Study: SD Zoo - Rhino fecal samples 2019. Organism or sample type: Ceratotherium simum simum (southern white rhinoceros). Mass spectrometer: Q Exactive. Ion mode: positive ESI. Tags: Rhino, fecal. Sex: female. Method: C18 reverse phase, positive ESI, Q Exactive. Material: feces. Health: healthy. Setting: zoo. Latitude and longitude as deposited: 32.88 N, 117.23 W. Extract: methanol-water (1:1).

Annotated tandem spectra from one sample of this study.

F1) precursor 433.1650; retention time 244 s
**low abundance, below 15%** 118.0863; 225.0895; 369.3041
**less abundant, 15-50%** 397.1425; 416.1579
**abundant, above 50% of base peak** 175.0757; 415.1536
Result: Precursor ion composition C26H25O6+; no structure assigned.
Peak formulas, by exact mass: 415.1536 C26H23O5+ loss of H2O; 397.1425 C26H21O4+ loss of 2 H2O; 175.0757 C11H11O2+

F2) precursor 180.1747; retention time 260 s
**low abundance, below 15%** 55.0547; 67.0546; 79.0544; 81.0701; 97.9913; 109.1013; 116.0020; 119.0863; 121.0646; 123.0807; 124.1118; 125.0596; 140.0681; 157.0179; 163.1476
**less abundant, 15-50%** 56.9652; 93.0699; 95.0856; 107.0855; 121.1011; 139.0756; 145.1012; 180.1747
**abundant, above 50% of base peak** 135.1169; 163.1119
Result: The ion is C12H22N+. Possibly formed in the source.
Peak formulas, by exact mass: 180.1747 precursor; 163.1476 C12H19+ loss of NH3; 135.1169 C10H15+ loss of C2H7N; 124.1118 C8H14N+ loss of C4H8; 121.1011 C9H13+ loss of C3H9N; 109.1013 C8H13+ loss of C4H9N; 107.0855 C8H11+ loss of C4H11N; 95.0856 C7H11+ loss of C5H11N; 93.0699 C7H9+ loss of C5H13N; 81.0701 C6H9+ loss of C6H13N; 79.0544 C6H7+; 67.0546 C5H7+; 55.0547 C4H7+

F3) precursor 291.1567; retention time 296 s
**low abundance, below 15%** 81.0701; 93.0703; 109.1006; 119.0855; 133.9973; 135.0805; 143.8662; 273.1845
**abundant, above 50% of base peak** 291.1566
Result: The ion is C15H24NaO4+. Another ion of the same compound would help confirm this.
Peak formulas, by exact mass: 291.1566 precursor; 135.0805 C9H11O+; 133.9973 C5H3NaO3+•; 119.0855 C9H11+; 109.1006 C8H13+; 93.0703 C7H9+; 81.0701 C6H9+

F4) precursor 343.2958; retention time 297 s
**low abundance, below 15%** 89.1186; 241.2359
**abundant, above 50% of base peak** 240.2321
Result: The ion is C19H39N2O3+. Likely class: Carboxylic acids and derivatives.
Peak formulas, by exact mass: 240.2321 C15H30NO+
